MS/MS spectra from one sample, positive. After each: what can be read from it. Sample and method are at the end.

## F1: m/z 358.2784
strong (>30%): 79.0208 [C2H7OS+] 280.2637 [C18H34NO+ (loss of C2H6OS)]
medium (5-30%): 81.0696 [C6H9+] 95.0857 [C7H11+] 109.1012 [C8H13+] 263.2375 [C18H31O+ (loss of C2H9NOS)]
weak (<5%): 123.1162 [C9H15+] 135.1175 [C10H15+]
Identity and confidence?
C20H40NO2S+ fits the precursor and fragments; [M+H]+ of C20H39NO2S. Structure not assigned. Elutes at 887 s.

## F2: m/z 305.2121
strong (>30%): 137.0600 [C8H9O2+]
medium (5-30%): 81.0698 [C6H9+] 95.0853 [C7H11+] 109.0650 [C7H9O+] 111.0443 [C6H7O2+] 259.2066 [C18H27O+ (loss of CH2O2)] 277.2171 [C18H29O2+ (loss of CO)] 305.2116 [C19H29O3+ precursor]
weak (<5%): 125.0600 [C7H9O2+] 151.0760
What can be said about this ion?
Composition C19H29O3+; not identified further. Elutes at 790 s.

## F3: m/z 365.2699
strong (>30%): 347.2584 [C22H35O3+ (loss of H2O)] 365.2693 [C22H37O4+ precursor]
medium (5-30%): 107.0862 [C8H11+] 263.2009 [C17H27O2+]
weak (<5%): 81.0699 [C6H9+] 135.0801 [C9H11O+]
What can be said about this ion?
Likely formula C22H36O4 ([M+H]+, ion C22H37O4+). Elutes at 924 s.
Ranked candidates for C22H36O4 [M+H]+: 2,4-dihydroxy-6-pentadecylbenzoic acid, CCCCCCCCCCCCCCCc1cc(O)cc(O)c1C(=O)O (0.07) | CC(C)=CCC(O)C1(C)C(CC=C(C)C)C(=O)C(C(=O)CC(C)C)C1O (0.06) | CCCC12CCCC(O1)C1(C(=O)OC)CCCCCCCCCC2C1=O (0.04) | not listed (0.83)

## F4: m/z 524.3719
strong (>30%): 104.1071 [C5H14NO+] 184.0740 [C5H15NO4P+] 524.3708 [C26H55NO7P+ precursor]
medium (5-30%): 86.0963 [C5H12N+] 125.0001 [C2H6O4P+] 185.0770
weak (<5%): 166.0633 341.3067
Which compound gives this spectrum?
lysophosphatidylcholine; LPC 18:0; C26H54NO7P; [M+H]+. Branching and the place of the chain on the backbone are not determined. Elutes at 838 s.

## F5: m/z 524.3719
strong (>30%): 104.1070 [C5H14NO+] 184.0737 [C5H15NO4P+] 524.3706 [C26H55NO7P+ precursor]
medium (5-30%): 86.0964 [C5H12N+] 125.0003 [C2H6O4P+]
weak (<5%): 341.3048
What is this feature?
LPC 18:0, C26H54NO7P, [M+H]+; lysophosphatidylcholine by its class-specific fragments. The spectrum gives chain length, not branching or attachment site. Elutes at 837 s.

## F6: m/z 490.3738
strong (>30%): 104.1070 [C5H14NO+] 490.3737 [C26H52NO7+ precursor]
medium (5-30%): 116.1071 [C6H14NO+] 178.1080 [C7H16NO4+] 196.0743
Best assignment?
Composition C26H52NO7+; not identified further. Elutes at 781 s.
Ranked candidates for C26H51NO7 [M+H]+: LDGCC 16:0, CCCCCCCCCCCCCCCC(=O)OCC(O)COC(OCC[N+](C)(C)C)C(=O)[O-] (0.24) | not listed (0.76)

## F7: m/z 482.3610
strong (>30%): 104.1071 [C5H14NO+] 184.0737 [C5H15NO4P+] 482.3605 [C24H53NO6P+ precursor]
medium (5-30%): 86.0962 [C5H12N+] 105.1102 125.0000 [C2H6O4P+] 166.0631 [C5H13NO3P+]
Best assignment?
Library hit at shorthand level: LPC O-16:0 | C24H52NO6P | [M+H]+. Elutes at 791 s.

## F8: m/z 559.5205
strong (>30%): 263.2378 [C18H31O+] 280.2638 [C18H34NO+]
medium (5-30%): 81.0698 [C6H9+] 95.0855 [C7H11+] 97.1014 [C7H13+] 109.1013 [C8H13+] 123.1173 [C9H15+] 147.1169 [C11H15+] 165.1638 [C12H21+] 245.2271 [C18H29+]
Which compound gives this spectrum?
Composition C36H67N2O2+; not identified further. Elutes at 887 s.

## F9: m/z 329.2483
strong (>30%): 131.0859 [C10H11+] 329.2475 [C22H33O2+ precursor]
medium (5-30%): 79.0536 [C6H7+] 91.0542 [C7H7+] 105.0699 [C8H9+] 117.0700 [C9H9+] 119.0858 [C9H11+] 129.0702 [C10H9+] 145.1015 [C11H13+] 159.1173 [C12H15+]
Best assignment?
Composition C22H33O2+; not identified further. Elutes at 808 s.

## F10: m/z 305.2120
strong (>30%): 137.0598 [C8H9O2+]
medium (5-30%): 81.0695 [C6H9+] 95.0853 [C7H11+] 109.0650 [C7H9O+] 111.0445 [C6H7O2+] 277.2153 [C18H29O2+ (loss of CO)] 305.2112 [C19H29O3+ precursor]
weak (<5%): 91.0541 [C7H7+] 125.0598 [C7H9O2+] 259.2069 [C18H27O+ (loss of CH2O2)]
Identity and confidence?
Composition C19H29O3+; not identified further. Elutes at 789 s.

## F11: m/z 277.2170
strong (>30%): 93.0698 [C7H9+] 277.2167 [C18H29O2+ precursor]
medium (5-30%): 79.0539 [C6H7+] 91.0542 [C7H7+] 95.0854 [C7H11+] 107.0856 [C8H11+] 121.1010 [C9H13+] 133.1014 [C10H13+] 135.1171 [C10H15+] 149.1327 [C11H17+]
Which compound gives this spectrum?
Composition C18H29O2+; not identified further. Elutes at 867 s.

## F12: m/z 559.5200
strong (>30%): 263.2375 [C18H31O+] 280.2640 [C18H34NO+]
medium (5-30%): 81.0699 [C6H9+] 95.0858 [C7H11+] 97.1013 [C7H13+] 109.1014 [C8H13+] 114.0917 [C6H12NO+] 123.1172 [C9H15+] 133.1014 [C10H13+] 245.2269 [C18H29+]
Which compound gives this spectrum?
Composition C36H67N2O2+; not identified further. Class: Fatty Acyls. Elutes at 889 s.

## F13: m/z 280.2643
strong (>30%): 81.0697 [C6H9+] 83.0855 [C6H11+] 95.0855 [C7H11+] 109.1014 [C8H13+] 245.2268 [C18H29+ (loss of H2O + NH3)] 263.2373 [C18H31O+ (loss of NH3)] 280.2639 [C18H34NO+ precursor]
medium (5-30%): 69.0695 [C5H9+] 93.0698 [C7H9+] 97.1012 [C7H13+]
What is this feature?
Composition C18H34NO+; not identified further. Elutes at 887 s.

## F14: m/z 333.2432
strong (>30%): 79.0539 [C6H7+] 91.0541 [C7H7+] 93.0699 [C7H9+] 105.0699 [C8H9+] 107.0856 [C8H11+] 117.0701 [C9H9+] 119.0857 [C9H11+] 131.0856 [C10H11+] 149.0965 [C10H13O+] 333.2428 [C21H33O3+ precursor]
What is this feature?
Composition C21H33O3+; not identified further. Elutes at 749 s.

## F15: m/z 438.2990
strong (>30%): 266.2852 [C18H36N+] 438.2985 [C21H45NO6P+ precursor]
medium (5-30%): 84.0810 [C5H10N+] 98.9842 [H4O4P+] 155.0111 [C3H8O5P+] 284.2956 [C18H38NO+]
Annotation?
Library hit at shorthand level: LPE O-16:1 | C21H44NO6P | [M+H]+. Elutes at 783 s.

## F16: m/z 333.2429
strong (>30%): 79.0539 [C6H7+] 91.0542 [C7H7+] 93.0699 [C7H9+] 105.0699 [C8H9+] 107.0856 [C8H11+] 119.0858 [C9H11+] 121.1014 [C9H13+] 131.0858 [C10H11+] 149.0963 [C10H13O+] 333.2429 [C21H33O3+ precursor]
Which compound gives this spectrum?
Composition C21H33O3+; not identified further. Elutes at 750 s.

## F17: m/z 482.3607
strong (>30%): 104.1072 [C5H14NO+] 184.0739 [C5H15NO4P+] 482.3606 [C24H53NO6P+ precursor]
medium (5-30%): 86.0964 [C5H12N+] 105.1104 125.0001 [C2H6O4P+] 166.0633 [C5H13NO3P+]
weak (<5%): 185.0773
Which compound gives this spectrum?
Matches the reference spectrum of LPC O-16:0: C24H52NO6P, ion [M+H]+. The spectrum gives chain length, not branching or attachment site. Elutes at 778 s.

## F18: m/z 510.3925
strong (>30%): 104.1071 [C5H14NO+] 184.0737 [C5H15NO4P+] 510.3913 [C26H57NO6P+ precursor]
medium (5-30%): 86.0963 [C5H12N+] 105.1105 124.9999 [C2H6O4P+] 166.0633 [C5H13NO3P+]
Which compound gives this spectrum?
Lipid LPC O-18:0 (C26H56NO6P, [M+H]+), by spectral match. The spectrum gives chain length, not branching or attachment site. Elutes at 856 s.

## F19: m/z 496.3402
strong (>30%): 104.1070 [C5H14NO+] 184.0738 [C5H15NO4P+] 496.3396 [C24H51NO7P+ precursor]
medium (5-30%): 86.0963 [C5H12N+] 125.0000 [C2H6O4P+] 185.0770
weak (<5%): 166.0631 [C5H13NO3P+] 313.2744
Identity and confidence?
Level 3: LPC 16:0 | C24H50NO7P | [M+H]+. Elutes at 765 s.

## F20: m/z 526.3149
strong (>30%): 88.0392 98.9841 [H4O4P+] 341.3053 [C21H41O3+]
medium (5-30%): 95.0854 [C7H11+] 106.0500 [C3H8NO3+] 155.0107 [C3H8O5P+] 354.3008 [C21H40NO3+] 421.2712 [C21H42O6P+] 508.3030 526.3131 [C24H49NO9P+ precursor]
Which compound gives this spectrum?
[M+H]+ of C24H48NO9P. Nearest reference: LPS 18:0; the fit is partial. Elutes at 816 s.

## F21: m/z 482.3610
strong (>30%): 104.1071 [C5H14NO+] 184.0739 [C5H15NO4P+] 482.3601 [C24H53NO6P+ precursor]
medium (5-30%): 86.0963 [C5H12N+] 105.1105 125.0001 [C2H6O4P+] 166.0632 [C5H13NO3P+]
Annotation?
[M+H]+ of LPC O-16:0, C24H52NO6P; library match, given at the level the spectrum supports. Elutes at 794 s.

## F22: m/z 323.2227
strong (>30%): 137.0597 [C8H9O2+] 305.2112 [C19H29O3+ (loss of H2O)]
medium (5-30%): 81.0695 [C6H9+] 95.0849 [C7H11+] 109.0650 [C7H9O+] 111.0441 [C6H7O2+] 277.2154 [C18H29O2+ (loss of CH2O2)]
weak (<5%): 125.0596 [C7H9O2+] 161.0965
Best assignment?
Likely formula C19H30O4 ([M+H]+, ion C19H31O4+). Elutes at 789 s.

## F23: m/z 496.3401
strong (>30%): 184.0737 [C5H15NO4P+]
medium (5-30%): 86.0963 [C5H12N+] 125.0001 [C2H6O4P+] 185.0772 496.3397 [C24H51NO7P+ precursor]
What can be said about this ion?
Composition C24H51NO7P+; not identified further. Elutes at 751 s.

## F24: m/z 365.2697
strong (>30%): 347.2593 [C22H35O3+ (loss of H2O)] 365.2690 [C22H37O4+ precursor]
medium (5-30%): 165.0910 [C10H13O2+] 263.2013 [C17H27O2+] 305.2478 [C20H33O2+ (loss of C2H4O2)]
weak (<5%): 81.0701 [C6H9+] 95.0859 [C7H11+] 107.0855 [C8H11+] 111.0445 [C6H7O2+] 137.0599 [C8H9O2+]
What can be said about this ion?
Likely formula C22H36O4 ([M+H]+, ion C22H37O4+). Elutes at 925 s.

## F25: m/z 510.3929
strong (>30%): 104.1070 [C5H14NO+] 184.0737 [C5H15NO4P+] 510.3919 [C26H57NO6P+ precursor]
medium (5-30%): 86.0963 [C5H12N+] 125.0000 [C2H6O4P+] 166.0632 [C5H13NO3P+]
What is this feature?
LPC O-18:0, C26H56NO6P, [M+H]+ (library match). Elutes at 870 s.

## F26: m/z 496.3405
strong (>30%): 104.1070 [C5H14NO+] 184.0738 [C5H15NO4P+] 496.3394 [C24H51NO7P+ precursor]
medium (5-30%): 86.0963 [C5H12N+] 125.0000 [C2H6O4P+] 185.0770
weak (<5%): 166.0634
Which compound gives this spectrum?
Lipid: LPC 16:0 (C24H50NO7P, [M+H]+). Elutes at 767 s.

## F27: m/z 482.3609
strong (>30%): 104.1071 [C5H14NO+] 124.9999 [C2H6O4P+] 184.0738 [C5H15NO4P+] 482.3602 [C24H53NO6P+ precursor]
medium (5-30%): 86.0963 [C5H12N+] 105.1103 166.0630 [C5H13NO3P+]
Best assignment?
LPC O-16:0, C24H52NO6P, [M+H]+ (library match). Elutes at 793 s.

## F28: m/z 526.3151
strong (>30%): 88.0392 106.0500 [C3H8NO3+] 341.3057 [C21H41O3+]
medium (5-30%): 98.9840 [H4O4P+] 155.0108 [C3H8O5P+] 260.0540 354.3014 [C21H40NO3+] 421.2714 [C21H42O6P+] 508.3035 526.3139 [C24H49NO9P+ precursor]
Identity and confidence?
Level 3: C24H48NO9P | [M+H]+ | LPS 18:0 or isomer. Elutes at 814 s.

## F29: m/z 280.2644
strong (>30%): 81.0698 [C6H9+] 83.0853 [C6H11+] 95.0856 [C7H11+] 109.1015 [C8H13+] 245.2275 [C18H29+ (loss of H2O + NH3)] 263.2375 [C18H31O+ (loss of NH3)] 280.2641 [C18H34NO+ precursor]
medium (5-30%): 69.0695 [C5H9+] 97.1011 [C7H13+] 123.1176 [C9H15+]
What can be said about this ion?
Composition C18H34NO+; not identified further. Elutes at 885 s.

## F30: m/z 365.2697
strong (>30%): 347.2579 [C22H35O3+ (loss of H2O)] 365.2685 [C22H37O4+ precursor]
medium (5-30%): 85.0647 [C5H9O+] 95.0854 [C7H11+] 107.0859 [C8H11+] 123.0805 [C8H11O+] 135.0805 [C9H11O+] 137.0603 [C8H9O2+] 151.0755 [C9H11O2+] 337.2747 [C21H37O3+ (loss of CO)]
Annotation?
Composition C22H37O4+; not identified further. Elutes at 910 s.
Ranked candidates for C22H36O4 [M+H]+: CC(C)CCC1=C(O)C(C)(CCC(C)C)C(=O)C(C(=O)CC(C)C)=C1O (0.11) | 2-[(E)-hexadec-14-enoyl]-3,4-dihydroxycyclohex-2-en-1-one, CC=CCCCCCCCCCCCCC(=O)C1=C(O)C(O)CCC1=O (0.06) | CCCCCCCCCCCCCCCC1=C(O)C(=O)C(C)=C(O)C1=O (0.05) | CCCCCCCCCCCC(=O)C1=C(O)C(C)(C)C(=O)C(C)(C)C1=O (0.04) | not listed (0.74)

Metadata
Source: Montastraea cavernosa
Instrument: impact II
Preparation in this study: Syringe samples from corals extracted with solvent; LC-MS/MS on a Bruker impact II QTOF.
This injection: material: coral syringe sample; treatment: control bag
Dataset: Broward County SCTLD Diseased, Recovered, Healthy Corals, Cultured Symbiodiniaceae
Accession: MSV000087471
